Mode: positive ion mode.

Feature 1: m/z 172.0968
strong (>30%): 87.045 [C4H7O2+ loss of C4H7NO]
medium (5-30%): 172.097 [C8H14NO3+ precursor] 155.070 [C8H11O3+ loss of NH3] 111.044 [C6H7O2+ loss of C2H7NO] 88.048 100.113 [C6H14N+ loss of C2O3] 89.071
weak (<5%): 129.055 [C6H9O3+ loss of C2H5N]
ID: Composition C8H14NO3+; not identified further. Confidence 0.99. tR 2.7 min.

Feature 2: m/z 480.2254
strong (>30%): 209.081 [C11H13O4+] 149.060 [C9H9O2+] 177.055 [C10H9O3+]
medium (5-30%): 181.086 [C10H13O3+] 210.088 [C11H14O4+•] 153.093 121.065 [C8H9O+] 93.035 125.061 85.030 319.157 196.100 124.041 319.120 127.040 166.052
weak (<5%): 106.043 131.071 [C6H11O3+]
ID: Likely formula C24H30O9 ([M+NH4]+, ion C24H34NO9+). Confidence 0.93. tR 2.6 min.

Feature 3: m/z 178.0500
strong (>30%): 150.055 [C8H8NO2+ loss of CO] 178.050 [C9H8NO3+ precursor]
medium (5-30%): 152.107 165.042 [C8H7NO3+•] 151.059 122.060 [C7H8NO+ loss of C2O2] 95.050 [C6H7O+ loss of C3HNO2] 135.032 145.028
weak (<5%): 119.050 [C8H7O+ loss of CHNO2]
ID: Composition C9H8NO3+; not identified further. Possibly formed in the source. Confidence 1.00. tR 2.9 min.

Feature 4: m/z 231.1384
strong (>30%): 87.045 [C4H7O2+] 231.138 [C15H19O2+ precursor] 172.097
medium (5-30%): 185.133 [C14H17+ loss of CH2O2] 187.148 [C14H19+ loss of CO2] 145.101 [C11H13+ loss of C4H6O2] 131.087 159.117 [C12H15+ loss of C3H4O2] 213.127 [C15H17O+ loss of H2O] 143.086 [C11H11+ loss of C4H8O2] 109.102 [C8H13+] 107.086 [C8H11+] 105.071 119.086 [C9H11+] 91.055 [C7H7+] 157.101 [C12H13+ loss of C3H6O2] 159.083 158.082
ID: Composition C15H19O2+; not identified further. Confidence 1.00. tR 3.0 min.
Candidates, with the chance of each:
- Dehydrocostus lactone, C=C1C(=O)OC2C1CCC(=C)C1CCC(=C)C12 as [M+H]+ 0.08
- Atractylenolide III, C=C1CCCC2(C)CC3(O)OC(=O)C(C)=C3CC12 as [M+H-H2O]+ 0.04
- C=C1C(=O)OC2C1CCC1(C)C3CC3C(=C)C21 as [M+H]+ 0.03
- none of these 0.85

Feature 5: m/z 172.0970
strong (>30%): 87.045 [C4H7O2+ loss of C4H7NO]
medium (5-30%): 172.097 [C8H14NO3+ precursor] 155.070 [C8H11O3+ loss of NH3] 111.044 [C6H7O2+ loss of C2H7NO] 100.113 [C6H14N+ loss of C2O3]
weak (<5%): 129.055 [C6H9O3+ loss of C2H5N] 88.048 89.071 165.043
ID: Composition C8H14NO3+; not identified further. Confidence 0.99. tR 2.6 min.

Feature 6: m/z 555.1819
strong (>30%): 181.049 [C9H9O4+] 151.039 [C8H7O3+]
medium (5-30%): 169.050 [C8H9O4+] 182.053 199.060 [C9H11O5+] 152.042 295.081 [C14H15O7+] 325.091 [C15H17O8+] 313.092 [C14H17O8+]
weak (<5%): 109.029 [C6H5O2+] 81.034 [C5H5O+] 155.070 [C8H11O3+]
ID: Composition C24H31N2O13+; not identified further. Another ion of the same compound would help confirm this. Confidence 0.91. tR 2.9 min.

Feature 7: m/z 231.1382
strong (>30%): 87.045 [C4H7O2+] 172.097
medium (5-30%): 231.138 [C15H19O2+ precursor] 185.133 [C14H17+ loss of CH2O2] 159.083 159.119 107.086 [C8H11+] 131.086 [C10H11+] 145.101 [C11H13+ loss of C4H6O2] 109.101 [C8H13+] 213.128 [C15H17O+ loss of H2O] 105.070 [C8H9+] 173.101 187.148 [C14H19+ loss of CO2] 158.081 143.086 [C11H11+ loss of C4H8O2] 157.101 [C12H13+ loss of C3H6O2] 95.086 [C7H11+]
ID: Composition C15H19O2+; not identified further. Confidence 1.00. tR 2.8 min.
Candidates, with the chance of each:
- Dehydrocostus lactone, C=C1C(=O)OC2C1CCC(=C)C1CCC(=C)C12 as [M+H]+ 0.08
- Atractylenolide III, C=C1CCCC2(C)CC3(O)OC(=O)C(C)=C3CC12 as [M+H-H2O]+ 0.04
- C=C1C(=O)OC2C1CCC1(C)C3CC3C(=C)C21 as [M+H]+ 0.03
- none of these 0.85

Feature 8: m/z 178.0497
strong (>30%): 150.055 [C8H8NO2+ loss of CO] 178.050 [C9H8NO3+ precursor]
medium (5-30%): 165.042 [C8H7NO3+•] 151.058 152.107 145.029 122.060 [C7H8NO+ loss of C2O2] 95.050 [C6H7O+ loss of C3HNO2] 135.031 119.049 [C8H7O+ loss of CHNO2]
weak (<5%): 147.044
ID: Composition C9H8NO3+; not identified further. Confidence 1.00. tR 2.7 min.

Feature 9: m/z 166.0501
strong (>30%): 166.050 [C8H8NO3+ precursor]
medium (5-30%): 123.044 [C7H7O2+ loss of HNCO] 95.050 [C6H7O+ loss of C2HNO2] 122.060 [C7H8NO+ loss of CO2] 84.960
weak (<5%): 110.060 [C6H8NO+ loss of C2O2] 138.055 [C7H8NO2+ loss of CO] 151.026 [C7H5NO3+•] 141.055 102.971 120.982 124.049 107.086 96.053 121.102
ID: Composition C8H8NO3+; not identified further. Likely class: Benzoxazoles. Possibly formed in the source. Confidence 1.00. tR 2.8 min.

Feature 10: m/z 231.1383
strong (>30%): 87.045 [C4H7O2+] 231.138 [C15H19O2+ precursor] 172.097
medium (5-30%): 185.132 [C14H17+ loss of CH2O2] 109.101 [C8H13+] 213.127 [C15H17O+ loss of H2O] 159.119 107.086 [C8H11+] 143.086 [C11H11+ loss of C4H8O2] 131.086 [C10H11+] 145.101 [C11H13+ loss of C4H6O2] 159.081 [C11H11O+ loss of C4H8O] 157.101 [C12H13+ loss of C3H6O2] 187.151 91.056 105.070 [C8H9+] 95.086 [C7H11+] 79.055 [C6H7+]
ID: Composition C15H19O2+; not identified further. Confidence 1.00. tR 2.9 min.
Candidates, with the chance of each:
- Dehydrocostus lactone, C=C1C(=O)OC2C1CCC(=C)C1CCC(=C)C12 as [M+H]+ 0.08
- Atractylenolide III, C=C1CCCC2(C)CC3(O)OC(=O)C(C)=C3CC12 as [M+H-H2O]+ 0.04
- C=C1C(=O)OC2C1CCC1(C)C3CC3C(=C)C21 as [M+H]+ 0.03
- none of these 0.85

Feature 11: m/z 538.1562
strong (>30%): 151.039 [C8H7O3+] 181.049 [C9H9O4+]
medium (5-30%): 169.049 [C8H9O4+] 152.042 295.081 [C14H15O7+]
weak (<5%): 182.053 125.060 [C7H9O2+] 81.034 [C5H5O+]
ID: Composition C24H28NO13+; not identified further. Confidence 0.97. tR 2.9 min.

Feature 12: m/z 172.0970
strong (>30%): 87.045 [C4H7O2+ loss of C4H7NO]
medium (5-30%): 172.097 [C8H14NO3+ precursor] 155.070 [C8H11O3+ loss of NH3] 100.113 [C6H14N+ loss of C2O3] 111.044 [C6H7O2+ loss of C2H7NO] 88.048 89.071
weak (<5%): 129.055 [C6H9O3+ loss of C2H5N] 101.060 [C5H9O2+ loss of C3H5NO]
ID: Composition C8H14NO3+; not identified further. Confidence 0.99. tR 2.9 min.

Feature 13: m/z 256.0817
strong (>30%): 196.060 [C9H10NO4+ loss of C2H4O2] 137.047 [C7H7NO2+•] 181.037 [C8H7NO4+•]
medium (5-30%): 153.057 197.064 125.060 [C7H9O2+] 185.081 [C9H13O4+ loss of C2HNO2] 168.066 [C8H10NO3+ loss of C3H4O3] 152.073
weak (<5%): 123.044 [C7H7O2+] 182.040 166.016 225.067 136.039 [C7H6NO2+] 164.034 [C8H6NO3+ loss of C3H8O3] 110.038
ID: Likely formula C11H13NO6 ([M+H]+, ion C11H14NO6+). Confidence 0.97. tR 2.6 min.

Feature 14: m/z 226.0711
strong (>30%): 166.050 [C8H8NO3+ loss of C2H4O2]
medium (5-30%): 167.053 110.060 [C6H8NO+] 95.050 123.044 138.055 [C7H8NO2+ loss of C3H4O3] 122.060 [C7H8NO+]
weak (<5%): 151.026
ID: C10H11NO5, [M+H]+: HDMBOA or an isomer (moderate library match). COc1ccc2c(c1)OC(O)C(=O)N2OC. (Organoheterocyclic compounds > Benzoxazines). tR 2.5 min.

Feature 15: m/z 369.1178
strong (>30%): 207.065 [C11H11O4+] 175.039 [C10H7O3+]
medium (5-30%): 208.069 147.044 [C9H7O2+] 119.049 [C8H7O+] 351.108 [C17H19O8+ loss of H2O] 176.042
weak (<5%): 127.039 [C6H7O3+] 81.034 [C5H5O+]
ID: Composition C17H21O9+; not identified further. Likely class: Cinnamic acids and derivatives. Confidence 1.00. tR 2.8 min.

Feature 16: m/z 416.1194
strong (>30%): 166.050 [C8H8NO3+]
medium (5-30%): 208.060 [C10H10NO4+] 194.045 [C9H8NO4+] 167.053 149.047 165.042 95.050 [C6H7O+]
weak (<5%): 123.044 [C7H7O2+] 120.045 [C7H6NO+]
ID: Likely formula C17H21NO11 ([M+H]+, ion C17H22NO11+). Confidence 0.94. tR 2.8 min.

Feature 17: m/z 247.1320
strong (>30%): 247.133 [C15H19O3+ precursor] 107.086 [C8H11+] 229.122 [C15H17O2+ loss of H2O] 201.127 [C14H17O+ loss of CH2O2]
medium (5-30%): 84.960 87.045 [C4H7O2+] 183.117 [C14H15+ loss of CH2O2 + H2O] 187.112 [C13H15O+ loss of C2H4O2] 95.086 [C7H11+] 91.055 [C7H7+] 159.117 [C12H15+ loss of C3H4O3] 157.101 [C12H13+ loss of C3H6O3] 85.029 [C4H5O2+] 112.112 231.138 131.086 [C10H11+] 185.133 [C14H17+ loss of CH2O3] 101.060 [C5H9O2+]
ID: Composition C15H19O3+; not identified further. Confidence 1.00. tR 2.8 min.

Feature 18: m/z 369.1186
strong (>30%): 207.065 [C11H11O4+] 175.039 [C10H7O3+]
medium (5-30%): 208.069 147.044 [C9H7O2+] 119.049 [C8H7O+] 127.039 [C6H7O3+] 176.042
ID: Composition C17H21O9+; not identified further. Likely class: Cinnamic acids and derivatives. Confidence 1.00. tR 2.9 min.

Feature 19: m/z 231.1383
strong (>30%): 87.045 [C4H7O2+] 231.138 [C15H19O2+ precursor] 172.097
medium (5-30%): 107.086 [C8H11+] 185.133 [C14H17+ loss of CH2O2] 109.101 [C8H13+] 131.086 [C10H11+] 143.086 [C11H11+ loss of C4H8O2] 157.101 [C12H13+ loss of C3H6O2] 159.117 [C12H15+ loss of C3H4O2] 93.070 [C7H9+] 145.101 [C11H13+ loss of C4H6O2] 91.055 [C7H7+] 79.055 [C6H7+] 189.091 [C12H13O2+ loss of C3H6] 213.131 105.070 [C8H9+] 175.078
ID: Composition C15H19O2+; not identified further. Confidence 1.00. tR 2.5 min.
Candidates, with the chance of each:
- Dehydrocostus lactone, C=C1C(=O)OC2C1CCC(=C)C1CCC(=C)C12 as [M+H]+ 0.08
- Atractylenolide III, C=C1CCCC2(C)CC3(O)OC(=O)C(C)=C3CC12 as [M+H-H2O]+ 0.04
- C=C1C(=O)OC2C1CCC1(C)C3CC3C(=C)C21 as [M+H]+ 0.03
- none of these 0.85

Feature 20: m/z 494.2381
strong (>30%): 209.081 [C11H13O4+] 149.060 [C9H9O2+] 177.055 [C10H9O3+]
medium (5-30%): 181.086 [C10H13O3+] 210.084 153.091 [C9H13O2+] 121.065 [C8H9O+] 93.034 [C6H5O+] 106.042 125.060 [C7H9O2+] 178.059
weak (<5%): 191.070 [C11H11O3+] 150.063 182.089
ID: Likely formula C25H32O9 ([M+NH4]+, ion C25H36NO9+). Confidence 0.99. tR 2.9 min.
Candidates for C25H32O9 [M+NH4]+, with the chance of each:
- COc1cc(C(OC(C)=O)C(C)Oc2c(OC)cc(C=CCO)cc2OC)cc(OC)c1OC 0.12
- none of these 0.88

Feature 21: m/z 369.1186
strong (>30%): 207.065 [C11H11O4+] 175.039 [C10H7O3+]
medium (5-30%): 208.069 147.044 [C9H7O2+] 119.049 [C8H7O+] 127.039 [C6H7O3+] 176.042
ID: Composition C17H21O9+; not identified further. Likely class: Cinnamic acids and derivatives. Confidence 1.00. tR 3.0 min.

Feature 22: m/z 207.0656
strong (>30%): 175.039 [C10H7O3+ loss of CH4O] 147.044 [C9H7O2+ loss of C2H4O2] 119.049 [C8H7O+ loss of C3H4O3] 207.065 [C11H11O4+ precursor] 166.050 91.055 [C7H7+]
medium (5-30%): 149.062 180.068 84.960 176.042 178.050 165.042 121.067 177.055 [C10H9O3+ loss of CH2O] 147.083 163.114 119.087 179.073
ID: Composition C11H11O4+; not identified further. Confidence 1.00. tR 3.0 min.

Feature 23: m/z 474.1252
strong (>30%): 166.050 [C8H8NO3+]
medium (5-30%): 194.045 [C9H8NO4+] 167.053 208.060 [C10H10NO4+] 127.039 [C6H7O3+] 85.029 [C4H5O2+] 149.047
weak (<5%): 109.029 [C6H5O2+] 123.044 [C7H7O2+] 95.050 [C6H7O+] 165.042
ID: Composition C19H24NO13+; not identified further. Likely class: Organooxygen compounds. Confidence 0.99. tR 2.7 min.

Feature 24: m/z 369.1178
strong (>30%): 207.065 [C11H11O4+] 175.039 [C10H7O3+]
medium (5-30%): 208.069 147.044 [C9H7O2+] 119.049 [C8H7O+] 351.107 [C17H19O8+ loss of H2O] 176.042 127.039 [C6H7O3+]
weak (<5%): 209.099
ID: Composition C17H21O9+; not identified further. Likely class: Cinnamic acids and derivatives. Confidence 1.00. tR 2.7 min.

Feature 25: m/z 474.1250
strong (>30%): 166.050 [C8H8NO3+]
medium (5-30%): 194.045 [C9H8NO4+] 208.060 [C10H10NO4+] 167.053 127.039 [C6H7O3+] 85.029 [C4H5O2+] 149.047
weak (<5%): 109.029 [C6H5O2+] 95.050 [C6H7O+] 123.044 [C7H7O2+] 165.042
ID: Composition C19H24NO13+; not identified further. Likely class: Organooxygen compounds. Confidence 0.99. tR 2.6 min.

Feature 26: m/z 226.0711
strong (>30%): 166.050 [C8H8NO3+ loss of C2H4O2]
medium (5-30%): 110.060 [C6H8NO+] 95.050 [C6H7O+] 123.044 [C7H7O2+] 167.053 122.060 [C7H8NO+] 138.055 [C7H8NO2+ loss of C3H4O3]
weak (<5%): 151.026
ID: Composition C10H12NO5+; not identified further. Confidence 1.00. tR 2.8 min.

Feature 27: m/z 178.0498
strong (>30%): 150.055 [C8H8NO2+ loss of CO] 178.050 [C9H8NO3+ precursor]
medium (5-30%): 165.042 [C8H7NO3+•] 152.107 122.060 [C7H8NO+ loss of C2O2] 151.058 135.032 95.050 [C6H7O+ loss of C3HNO2] 145.029
weak (<5%): 119.049 [C8H7O+ loss of CHNO2]
ID: Composition C9H8NO3+; not identified further. Confidence 1.00. tR 2.8 min.

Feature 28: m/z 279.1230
strong (>30%): 135.081 [C9H11O+]
medium (5-30%): 171.029 [C7H7O5+] 125.023 [C6H5O3+] 107.086 [C8H11+] 215.107 [C14H15O2+ loss of CH2O2 + H2O] 261.116 243.101 [C15H15O3+ loss of 2 H2O] 136.086 169.104 233.121 272.092 153.018 [C7H5O4+] 225.091 [C15H13O2+ loss of 3 H2O] 187.112 [C13H15O+ loss of C2H4O4] 217.123 [C14H17O2+ loss of CH2O3] 133.065 [C9H9O+] 145.101 [C11H13+] 173.100
ID: Likely formula C15H18O5 ([M+H]+, ion C15H19O5+). Confidence 0.94. tR 2.8 min.

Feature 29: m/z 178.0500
strong (>30%): 150.055 [C8H8NO2+ loss of CO] 178.050 [C9H8NO3+ precursor]
medium (5-30%): 152.107 165.042 [C8H7NO3+•] 151.058 122.060 [C7H8NO+ loss of C2O2] 135.031 145.028 95.050 [C6H7O+ loss of C3HNO2] 119.049 [C8H7O+ loss of CHNO2]
ID: Composition C9H8NO3+; not identified further. Possibly formed in the source. Confidence 1.00. tR 3.0 min.

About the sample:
Source: Zea mays
MS platform: Q-Exactive
Health: infected
Method: Q-Exactive LC-MS/MS
Dataset: 3D-Maize I
